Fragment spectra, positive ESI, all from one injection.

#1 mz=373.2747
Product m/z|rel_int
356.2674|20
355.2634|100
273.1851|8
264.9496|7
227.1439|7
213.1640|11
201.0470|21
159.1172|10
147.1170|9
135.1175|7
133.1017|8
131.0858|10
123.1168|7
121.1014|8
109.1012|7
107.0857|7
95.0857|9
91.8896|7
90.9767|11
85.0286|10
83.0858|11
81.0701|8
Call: The ion is C24H37O3+. Estimated probability 1.00. Retention time: 315 s.
Fragment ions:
- m/z 81.0701 C6H9+
- m/z 83.0858 C6H11+
- m/z 85.0286 C4H5O2+
- m/z 95.0857 C7H11+
- m/z 107.0857 C8H11+
- m/z 109.1012 C8H13+
- m/z 121.1014 C9H13+
- m/z 123.1168 C9H15+
- m/z 131.0858 C10H11+
- m/z 133.1017 C10H13+
- m/z 135.1175 C10H15+
- m/z 147.1170 C11H15+
- m/z 159.1172 C12H15+
- m/z 213.1640 C16H21+
- m/z 227.1439 C16H19O+
- m/z 273.1851 C18H25O2+
- m/z 355.2634 C24H35O2+

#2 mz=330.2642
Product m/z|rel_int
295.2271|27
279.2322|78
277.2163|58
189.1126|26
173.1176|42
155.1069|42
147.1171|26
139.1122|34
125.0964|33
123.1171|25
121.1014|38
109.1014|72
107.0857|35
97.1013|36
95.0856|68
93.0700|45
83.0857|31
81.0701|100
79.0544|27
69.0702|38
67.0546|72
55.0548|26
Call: C18H36NO4+; most likely C18H32O4 as [M+NH4]+. No structure assigned. Estimated probability 0.97. Retention time: 288 s.
Fragment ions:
- m/z 55.0548 C4H7+
- m/z 67.0546 C5H7+
- m/z 69.0702 C5H9+
- m/z 79.0544 C6H7+
- m/z 81.0701 C6H9+
- m/z 83.0857 C6H11+
- m/z 93.0700 C7H9+
- m/z 95.0856 C7H11+
- m/z 97.1013 C7H13+
- m/z 107.0857 C8H11+
- m/z 109.1014 C8H13+
- m/z 121.1014 C9H13+
- m/z 123.1171 C9H15+
- m/z 125.0964 C8H13O+
- m/z 139.1122 C9H15O+
- m/z 147.1171 C11H15+
- m/z 155.1069 C9H15O2+
- m/z 173.1176 C9H17O3+
- m/z 189.1126 C9H17O4+
- m/z 277.2163 C18H29O2+
- m/z 295.2271 C18H31O3+

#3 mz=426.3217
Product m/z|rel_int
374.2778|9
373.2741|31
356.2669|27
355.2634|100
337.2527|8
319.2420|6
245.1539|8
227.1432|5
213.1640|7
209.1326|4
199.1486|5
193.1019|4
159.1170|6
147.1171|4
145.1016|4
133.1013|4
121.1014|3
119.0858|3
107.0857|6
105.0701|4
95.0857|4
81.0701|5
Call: [M+NH4]+ of cholic acid (C24H40O5); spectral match. CC(CCC(=O)O)C1CCC2C3C(O)CC4CC(O)CCC4(C)C3CC(O)C12C Stereochemistry is not determined. Retention time: 319 s.
Fragment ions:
- m/z 81.0701 C6H9+
- m/z 95.0857 C7H11+
- m/z 105.0701 C8H9+
- m/z 107.0857 C8H11+
- m/z 119.0858 C9H11+
- m/z 121.1014 C9H13+
- m/z 133.1013 C10H13+
- m/z 145.1016 C11H13+
- m/z 147.1171 C11H15+
- m/z 159.1170 C12H15+
- m/z 199.1486 C15H19+
- m/z 209.1326 C16H17+
- m/z 213.1640 C16H21+
- m/z 227.1432 C16H19O+
- m/z 337.2527 C24H33O+
- m/z 355.2634 C24H35O2+
- m/z 373.2741 C24H37O3+

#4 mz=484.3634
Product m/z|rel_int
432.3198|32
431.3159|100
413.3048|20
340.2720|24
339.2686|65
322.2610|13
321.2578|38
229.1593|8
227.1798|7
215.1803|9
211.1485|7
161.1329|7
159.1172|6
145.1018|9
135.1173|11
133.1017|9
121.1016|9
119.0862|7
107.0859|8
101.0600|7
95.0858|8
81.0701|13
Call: C27H50NO6+; most likely C27H46O6 as [M+NH4]+. No structure assigned. Likely class: Steroids and steroid derivatives. Estimated probability 0.95. Retention time: 281 s.
Fragment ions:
- m/z 81.0701 C6H9+
- m/z 95.0858 C7H11+
- m/z 101.0600 C5H9O2+
- m/z 107.0859 C8H11+
- m/z 119.0862 C9H11+
- m/z 121.1016 C9H13+
- m/z 133.1017 C10H13+
- m/z 135.1173 C10H15+
- m/z 145.1018 C11H13+
- m/z 159.1172 C12H15+
- m/z 161.1329 C12H17+
- m/z 211.1485 C16H19+
- m/z 215.1803 C16H23+
- m/z 227.1798 C17H23+
- m/z 229.1593 C16H21O+
- m/z 321.2578 C24H33+
- m/z 339.2686 C24H35O+
- m/z 413.3048 C27H41O3+
- m/z 431.3159 C27H43O4+
Structure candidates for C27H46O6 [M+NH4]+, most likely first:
- 8% CC(CCC(=O)OCC(O)CO)C1CCC2C3CCC4CC(O)CCC4(C)C3CC(O)C12C (in silico)
- 3% CC(CCC(=O)OCC(O)CO)C1CCC2C3C(O)CC4CC(O)CCC4(C)C3CCC12C (in silico)
- 89% something else

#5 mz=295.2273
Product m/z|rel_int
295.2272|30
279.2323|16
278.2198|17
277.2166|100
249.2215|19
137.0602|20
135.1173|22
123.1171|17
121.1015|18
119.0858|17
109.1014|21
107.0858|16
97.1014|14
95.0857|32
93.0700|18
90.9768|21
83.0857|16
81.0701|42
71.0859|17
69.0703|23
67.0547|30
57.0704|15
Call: The ion is C18H31O3+. Estimated probability 1.00. Retention time: 309 s.
Fragment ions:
- m/z 57.0704 C4H9+
- m/z 67.0547 C5H7+
- m/z 69.0703 C5H9+
- m/z 71.0859 C5H11+
- m/z 81.0701 C6H9+
- m/z 83.0857 C6H11+
- m/z 93.0700 C7H9+
- m/z 95.0857 C7H11+
- m/z 97.1014 C7H13+
- m/z 107.0858 C8H11+
- m/z 109.1014 C8H13+
- m/z 119.0858 C9H11+
- m/z 121.1015 C9H13+
- m/z 123.1171 C9H15+
- m/z 135.1173 C10H15+
- m/z 137.0602 C8H9O2+
- m/z 249.2215 C17H29O+
- m/z 277.2166 C18H29O2+
- m/z 295.2272 precursor

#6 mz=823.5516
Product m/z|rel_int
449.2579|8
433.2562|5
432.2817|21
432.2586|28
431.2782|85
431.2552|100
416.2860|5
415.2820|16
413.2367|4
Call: Not annotated. Retention time: 296 s.

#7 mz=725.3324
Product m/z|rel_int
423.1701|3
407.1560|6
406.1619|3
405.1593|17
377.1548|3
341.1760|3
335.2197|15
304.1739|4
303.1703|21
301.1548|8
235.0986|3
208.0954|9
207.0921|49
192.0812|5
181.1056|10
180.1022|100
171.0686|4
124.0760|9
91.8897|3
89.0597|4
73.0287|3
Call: No annotation. Retention time: 282 s.

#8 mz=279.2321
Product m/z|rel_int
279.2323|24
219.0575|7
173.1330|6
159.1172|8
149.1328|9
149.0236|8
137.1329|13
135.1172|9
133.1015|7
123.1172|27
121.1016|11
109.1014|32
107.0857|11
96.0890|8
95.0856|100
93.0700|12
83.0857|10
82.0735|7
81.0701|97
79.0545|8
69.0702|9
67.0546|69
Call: The ion is C18H31O2+. Likely class: Fatty Acyls. Estimated probability 1.00. Retention time: 329 s.
Fragment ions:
- m/z 67.0546 C5H7+
- m/z 69.0702 C5H9+
- m/z 79.0545 C6H7+
- m/z 81.0701 C6H9+
- m/z 83.0857 C6H11+
- m/z 93.0700 C7H9+
- m/z 95.0856 C7H11+
- m/z 107.0857 C8H11+
- m/z 109.1014 C8H13+
- m/z 121.1016 C9H13+
- m/z 123.1172 C9H15+
- m/z 133.1015 C10H13+
- m/z 135.1172 C10H15+
- m/z 137.1329 C10H17+
- m/z 149.1328 C11H17+
- m/z 279.2323 precursor

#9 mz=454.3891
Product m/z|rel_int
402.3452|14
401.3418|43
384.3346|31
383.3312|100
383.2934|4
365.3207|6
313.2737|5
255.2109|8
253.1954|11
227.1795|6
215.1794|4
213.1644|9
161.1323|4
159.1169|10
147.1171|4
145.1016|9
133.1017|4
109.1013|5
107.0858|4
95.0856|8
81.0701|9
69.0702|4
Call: 5beta-cholestane-3alpha,7alpha,12alpha,26-tetrol, CC(CO)CCCC(C)C1CCC2C3C(O)CC4CC(O)CCC4(C)C3CC(O)C12C or a close isomer (C27H48O4, [M+NH4]+). Likely class: Steroids and steroid derivatives. Estimated probability 0.92. Retention time: 310 s.
Fragment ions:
- m/z 81.0701 C6H9+
- m/z 95.0856 C7H11+
- m/z 107.0858 C8H11+
- m/z 109.1013 C8H13+
- m/z 145.1016 C11H13+
- m/z 147.1171 C11H15+
- m/z 159.1169 C12H15+
- m/z 161.1323 C12H17+
- m/z 213.1644 C16H21+
- m/z 215.1794 C16H23+
- m/z 227.1795 C17H23+
- m/z 313.2737 C19H37O3+
- m/z 365.3207 C27H41+
- m/z 383.3312 C27H43O+
- m/z 401.3418 C27H45O2+
Structure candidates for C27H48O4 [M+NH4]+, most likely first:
- 42% 5beta-cholestane-3alpha,7alpha,12alpha,26-tetrol, CC(CO)CCCC(C)C1CCC2C3C(O)CC4CC(O)CCC4(C)C3CC(O)C12C
- 5% 5beta-Cholestane-3alpha,7alpha,12alpha,23-tetrol, CC(C)CC(O)CC(C)C1CCC2C3C(O)CC4CC(O)CCC4(C)C3CC(O)C12C
- 4% Cholestane-3,7,12,25-tetrol, CC(CCCC(C)(C)O)C1CCC2C3C(O)CC4CC(O)CCC4(C)C3CC(O)C12C
- 4% 5alpha-Cholestane-3alpha,7alpha,16alpha,26-tetrol, CC(CO)CCCC(C)C1C(O)CC2C3C(O)CC4CC(O)CCC4(C)C3CCC21C
- 3% 5beta-cholestane-3alpha,7alpha,12alpha,24-tetrol, CC(C)C(O)CCC(C)C1CCC2C3C(O)CC4CC(O)CCC4(C)C3CC(O)C12C
- 42% something else

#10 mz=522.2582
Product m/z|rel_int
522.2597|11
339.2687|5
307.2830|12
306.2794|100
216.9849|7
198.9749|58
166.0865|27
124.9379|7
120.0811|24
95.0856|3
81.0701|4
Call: No confident match or formula. Retention time: 306 s.

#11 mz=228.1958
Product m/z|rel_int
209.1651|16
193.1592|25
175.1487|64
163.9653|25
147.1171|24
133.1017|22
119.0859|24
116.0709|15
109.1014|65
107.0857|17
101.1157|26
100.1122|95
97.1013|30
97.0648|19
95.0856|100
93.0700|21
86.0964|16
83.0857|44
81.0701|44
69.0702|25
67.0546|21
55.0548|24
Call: The ion is C13H26NO2+. Estimated probability 1.00. Retention time: 310 s.
Fragment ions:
- m/z 55.0548 C4H7+
- m/z 67.0546 C5H7+
- m/z 69.0702 C5H9+
- m/z 81.0701 C6H9+
- m/z 83.0857 C6H11+
- m/z 86.0964 C5H12N+
- m/z 93.0700 C7H9+
- m/z 95.0856 C7H11+
- m/z 97.0648 C6H9O+
- m/z 97.1013 C7H13+
- m/z 100.1122 C6H14N+
- m/z 107.0857 C8H11+
- m/z 109.1014 C8H13+
- m/z 116.0709 C5H10NO2+
- m/z 119.0859 C9H11+
- m/z 133.1017 C10H13+
- m/z 147.1171 C11H15+
- m/z 175.1487 C13H19+
- m/z 193.1592 C13H21O+

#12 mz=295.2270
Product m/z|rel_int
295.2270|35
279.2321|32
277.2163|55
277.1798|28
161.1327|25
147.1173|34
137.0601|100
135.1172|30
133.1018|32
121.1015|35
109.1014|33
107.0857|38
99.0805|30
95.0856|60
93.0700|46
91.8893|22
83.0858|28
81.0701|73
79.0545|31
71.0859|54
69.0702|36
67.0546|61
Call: The ion is C18H31O3+. Estimated probability 1.00. Retention time: 298 s.
Fragment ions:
- m/z 67.0546 C5H7+
- m/z 69.0702 C5H9+
- m/z 71.0859 C5H11+
- m/z 79.0545 C6H7+
- m/z 81.0701 C6H9+
- m/z 83.0858 C6H11+
- m/z 93.0700 C7H9+
- m/z 95.0856 C7H11+
- m/z 99.0805 C6H11O+
- m/z 107.0857 C8H11+
- m/z 109.1014 C8H13+
- m/z 121.1015 C9H13+
- m/z 133.1018 C10H13+
- m/z 135.1172 C10H15+
- m/z 137.0601 C8H9O2+
- m/z 147.1173 C11H15+
- m/z 161.1327 C12H17+
- m/z 277.2163 C18H29O2+
- m/z 295.2270 precursor

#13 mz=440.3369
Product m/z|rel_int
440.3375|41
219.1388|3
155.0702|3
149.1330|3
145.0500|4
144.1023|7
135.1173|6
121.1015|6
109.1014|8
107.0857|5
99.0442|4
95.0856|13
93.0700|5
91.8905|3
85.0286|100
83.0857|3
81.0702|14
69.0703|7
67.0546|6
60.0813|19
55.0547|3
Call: Level 3: CAR 18:2;O | C25H45NO5 | [M+H]+. The places of the oxygens and of any double bond are not determined. Retention time: 284 s.
Fragment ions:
- m/z 60.0813 C3H10N+
- m/z 67.0546 C5H7+
- m/z 69.0703 C5H9+
- m/z 81.0702 C6H9+
- m/z 85.0286 C4H5O2+
- m/z 93.0700 C7H9+
- m/z 95.0856 C7H11+
- m/z 107.0857 C8H11+
- m/z 109.1014 C8H13+
- m/z 121.1015 C9H13+
- m/z 135.1173 C10H15+
- m/z 144.1023 C7H14NO2+
- m/z 145.0500 C6H9O4+
- m/z 440.3375 precursor

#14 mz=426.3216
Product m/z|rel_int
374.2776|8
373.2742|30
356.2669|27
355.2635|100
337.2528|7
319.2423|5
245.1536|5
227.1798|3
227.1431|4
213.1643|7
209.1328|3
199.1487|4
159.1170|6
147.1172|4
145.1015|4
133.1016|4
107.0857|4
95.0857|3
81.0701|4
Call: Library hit: cholic acid; C24H40O5; [M+NH4]+; CC(CCC(=O)O)C1CCC2C3C(O)CC4CC(O)CCC4(C)C3CC(O)C12C. Belongs to Lipids and lipid-like molecules / Steroids and steroid derivatives. Retention time: 302 s.
Fragment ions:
- m/z 81.0701 C6H9+
- m/z 95.0857 C7H11+
- m/z 107.0857 C8H11+
- m/z 133.1016 C10H13+
- m/z 145.1015 C11H13+
- m/z 147.1172 C11H15+
- m/z 159.1170 C12H15+
- m/z 199.1487 C15H19+
- m/z 209.1328 C16H17+
- m/z 213.1643 C16H21+
- m/z 227.1431 C16H19O+
- m/z 227.1798 C17H23+
- m/z 337.2528 C24H33O+
- m/z 355.2635 C24H35O2+
- m/z 373.2742 C24H37O3+

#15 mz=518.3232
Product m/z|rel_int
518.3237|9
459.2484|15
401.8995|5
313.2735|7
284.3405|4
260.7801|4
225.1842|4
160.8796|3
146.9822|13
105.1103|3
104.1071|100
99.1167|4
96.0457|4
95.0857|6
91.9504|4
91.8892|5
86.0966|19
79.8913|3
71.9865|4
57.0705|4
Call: C24H50NO7P, [M+Na]+: LPC 16:0 or an isomer (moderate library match). The spectrum gives chain length, not branching or attachment site. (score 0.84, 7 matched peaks). Retention time: 327 s.
Fragment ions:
- m/z 57.0705 C4H9+
- m/z 86.0966 C5H12N+
- m/z 95.0857 C7H11+
- m/z 104.1071 C5H14NO+
- m/z 146.9822 C2H5NaO4P+
- m/z 313.2735 C19H37O3+
- m/z 459.2484 C21H41NaO7P+
- m/z 518.3237 precursor

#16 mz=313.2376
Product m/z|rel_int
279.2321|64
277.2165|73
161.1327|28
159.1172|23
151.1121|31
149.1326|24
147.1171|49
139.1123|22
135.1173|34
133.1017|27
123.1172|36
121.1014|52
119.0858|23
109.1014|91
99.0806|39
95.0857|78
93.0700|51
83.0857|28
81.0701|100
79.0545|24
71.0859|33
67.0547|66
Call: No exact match. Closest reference: FA 18:1;O2 ([M+H-H2O]+ 297.2424), shifted by +15.9949 (+O). 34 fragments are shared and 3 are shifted. That gives C18H33O4+. Suggests an extra oxygen (hydroxylated or oxidized form). The scaffold is a hypothesis. Retention time: 281 s.
Fragment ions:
- m/z 67.0547 C5H7+
- m/z 71.0859 C5H11+
- m/z 79.0545 C6H7+
- m/z 81.0701 C6H9+
- m/z 83.0857 C6H11+
- m/z 93.0700 C7H9+
- m/z 95.0857 C7H11+
- m/z 99.0806 C6H11O+
- m/z 109.1014 C8H13+
- m/z 119.0858 C9H11+
- m/z 121.1014 C9H13+
- m/z 123.1172 C9H15+
- m/z 133.1017 C10H13+
- m/z 135.1173 C10H15+
- m/z 139.1123 C9H15O+
- m/z 147.1171 C11H15+
- m/z 149.1326 C11H17+
- m/z 151.1121 C10H15O+
- m/z 159.1172 C12H15+
- m/z 161.1327 C12H17+
- m/z 277.2165 C18H29O2+

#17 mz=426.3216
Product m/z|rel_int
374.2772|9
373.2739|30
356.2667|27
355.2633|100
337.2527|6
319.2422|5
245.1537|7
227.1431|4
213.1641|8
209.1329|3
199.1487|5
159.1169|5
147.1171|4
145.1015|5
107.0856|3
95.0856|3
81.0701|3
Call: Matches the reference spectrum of cholic acid. Formula C24H40O5, ion [M+NH4]+, structure CC(CCC(=O)O)C1CCC2C3C(O)CC4CC(O)CCC4(C)C3CC(O)C12C. Regioisomers cannot be ruled out by MS2. Retention time: 281 s.
Fragment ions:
- m/z 81.0701 C6H9+
- m/z 95.0856 C7H11+
- m/z 107.0856 C8H11+
- m/z 145.1015 C11H13+
- m/z 147.1171 C11H15+
- m/z 159.1169 C12H15+
- m/z 199.1487 C15H19+
- m/z 209.1329 C16H17+
- m/z 213.1641 C16H21+
- m/z 227.1431 C16H19O+
- m/z 337.2527 C24H33O+
- m/z 355.2633 C24H35O2+
- m/z 373.2739 C24H37O3+

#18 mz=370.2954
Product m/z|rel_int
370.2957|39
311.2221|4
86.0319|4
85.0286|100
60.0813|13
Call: acylcarnitine; CAR 14:1; C21H39NO4; [M+H]+. Double-bond position and branching are not determined. Retention time: 288 s.
Fragment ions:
- m/z 60.0813 C3H10N+
- m/z 85.0286 C4H5O2+
- m/z 311.2221 C18H31O4+
- m/z 370.2957 precursor

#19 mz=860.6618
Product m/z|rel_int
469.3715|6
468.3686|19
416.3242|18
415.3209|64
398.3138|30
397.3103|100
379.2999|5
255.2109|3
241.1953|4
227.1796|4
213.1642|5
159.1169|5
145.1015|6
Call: No confident match or formula. Retention time: 298 s.

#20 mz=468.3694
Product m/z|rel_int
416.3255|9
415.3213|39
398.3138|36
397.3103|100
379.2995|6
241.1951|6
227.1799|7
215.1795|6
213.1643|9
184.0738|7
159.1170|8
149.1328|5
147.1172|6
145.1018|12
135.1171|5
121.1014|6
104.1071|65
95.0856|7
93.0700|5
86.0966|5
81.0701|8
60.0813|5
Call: The ion is C27H50NO5+. Estimated probability 1.00. Retention time: 307 s.
Fragment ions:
- m/z 81.0701 C6H9+
- m/z 93.0700 C7H9+
- m/z 95.0856 C7H11+
- m/z 121.1014 C9H13+
- m/z 135.1171 C10H15+
- m/z 145.1018 C11H13+
- m/z 147.1172 C11H15+
- m/z 149.1328 C11H17+
- m/z 159.1170 C12H15+
- m/z 213.1643 C16H21+
- m/z 215.1795 C16H23+
- m/z 227.1799 C17H23+
- m/z 241.1951 C18H25+
- m/z 379.2995 C27H39O+
- m/z 397.3103 C27H41O2+
- m/z 415.3213 C27H43O3+

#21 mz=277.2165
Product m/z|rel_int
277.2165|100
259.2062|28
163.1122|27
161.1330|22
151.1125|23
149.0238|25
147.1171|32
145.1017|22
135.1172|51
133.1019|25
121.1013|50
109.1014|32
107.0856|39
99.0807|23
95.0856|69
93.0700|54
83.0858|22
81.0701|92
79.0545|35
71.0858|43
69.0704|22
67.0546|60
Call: The ion is C18H29O2+. Estimated probability 1.00. Retention time: 282 s.
Fragment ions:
- m/z 67.0546 C5H7+
- m/z 69.0704 C5H9+
- m/z 71.0858 C5H11+
- m/z 79.0545 C6H7+
- m/z 81.0701 C6H9+
- m/z 83.0858 C6H11+
- m/z 93.0700 C7H9+
- m/z 95.0856 C7H11+
- m/z 99.0807 C6H11O+
- m/z 107.0856 C8H11+
- m/z 109.1014 C8H13+
- m/z 121.1013 C9H13+
- m/z 133.1019 C10H13+
- m/z 135.1172 C10H15+
- m/z 145.1017 C11H13+
- m/z 147.1171 C11H15+
- m/z 151.1125 C10H15O+
- m/z 161.1330 C12H17+
- m/z 163.1122 C11H15O+
- m/z 259.2062 C18H27O+
- m/z 277.2165 precursor

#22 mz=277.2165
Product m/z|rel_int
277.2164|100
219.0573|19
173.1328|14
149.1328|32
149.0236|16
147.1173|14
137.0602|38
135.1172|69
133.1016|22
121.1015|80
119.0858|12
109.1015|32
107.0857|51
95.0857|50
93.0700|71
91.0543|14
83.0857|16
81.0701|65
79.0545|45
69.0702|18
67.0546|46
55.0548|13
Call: The ion is C18H29O2+. Likely class: Fatty Acyls. Estimated probability 1.00. Retention time: 307 s.
Fragment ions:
- m/z 55.0548 C4H7+
- m/z 67.0546 C5H7+
- m/z 69.0702 C5H9+
- m/z 79.0545 C6H7+
- m/z 81.0701 C6H9+
- m/z 83.0857 C6H11+
- m/z 91.0543 C7H7+
- m/z 93.0700 C7H9+
- m/z 95.0857 C7H11+
- m/z 107.0857 C8H11+
- m/z 109.1015 C8H13+
- m/z 119.0858 C9H11+
- m/z 121.1015 C9H13+
- m/z 133.1016 C10H13+
- m/z 135.1172 C10H15+
- m/z 137.0602 C8H9O2+
- m/z 147.1173 C11H15+
- m/z 149.1328 C11H17+
- m/z 173.1328 C13H17+
- m/z 277.2164 precursor

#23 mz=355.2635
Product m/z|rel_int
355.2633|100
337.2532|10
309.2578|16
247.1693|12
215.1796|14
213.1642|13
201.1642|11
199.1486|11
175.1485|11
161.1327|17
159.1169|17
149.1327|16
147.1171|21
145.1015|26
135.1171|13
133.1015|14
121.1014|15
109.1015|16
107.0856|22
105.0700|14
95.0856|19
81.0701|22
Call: The ion is C24H35O2+. Likely class: Steroids and steroid derivatives. May be an in-source fragment. Estimated probability 1.00. Retention time: 280 s.
Fragment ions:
- m/z 81.0701 C6H9+
- m/z 95.0856 C7H11+
- m/z 105.0700 C8H9+
- m/z 107.0856 C8H11+
- m/z 109.1015 C8H13+
- m/z 121.1014 C9H13+
- m/z 133.1015 C10H13+
- m/z 135.1171 C10H15+
- m/z 145.1015 C11H13+
- m/z 147.1171 C11H15+
- m/z 149.1327 C11H17+
- m/z 159.1169 C12H15+
- m/z 161.1327 C12H17+
- m/z 175.1485 C13H19+
- m/z 199.1486 C15H19+
- m/z 201.1642 C15H21+
- m/z 213.1642 C16H21+
- m/z 215.1796 C16H23+
- m/z 247.1693 C16H23O2+
- m/z 309.2578 C23H33+
- m/z 337.2532 C24H33O+
- m/z 355.2633 precursor

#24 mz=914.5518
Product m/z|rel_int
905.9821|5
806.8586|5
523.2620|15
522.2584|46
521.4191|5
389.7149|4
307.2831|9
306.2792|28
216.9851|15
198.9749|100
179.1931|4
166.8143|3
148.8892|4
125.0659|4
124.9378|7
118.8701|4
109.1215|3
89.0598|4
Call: Unassigned. Retention time: 305 s.

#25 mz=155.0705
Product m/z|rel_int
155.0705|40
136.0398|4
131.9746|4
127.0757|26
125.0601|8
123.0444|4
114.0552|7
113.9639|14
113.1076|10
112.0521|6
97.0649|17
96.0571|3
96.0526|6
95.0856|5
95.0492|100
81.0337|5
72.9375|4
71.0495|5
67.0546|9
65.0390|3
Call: The ion is C8H11O3+. Estimated probability 1.00. Retention time: 310 s.
Fragment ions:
- m/z 67.0546 C5H7+
- m/z 71.0495 C4H7O+
- m/z 81.0337 C5H5O+
- m/z 95.0492 C6H7O+
- m/z 97.0649 C6H9O+
- m/z 123.0444 C7H7O2+
- m/z 125.0601 C7H9O2+
- m/z 127.0757 C7H11O2+
- m/z 155.0705 precursor

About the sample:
Source: Homo sapiens
Mass spectrometer: Q Exactive
Preparation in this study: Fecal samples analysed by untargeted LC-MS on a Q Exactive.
Clinical group: inflammatory bowel disease
Material: feces
Title: IBD Stool Samples Metabolomics
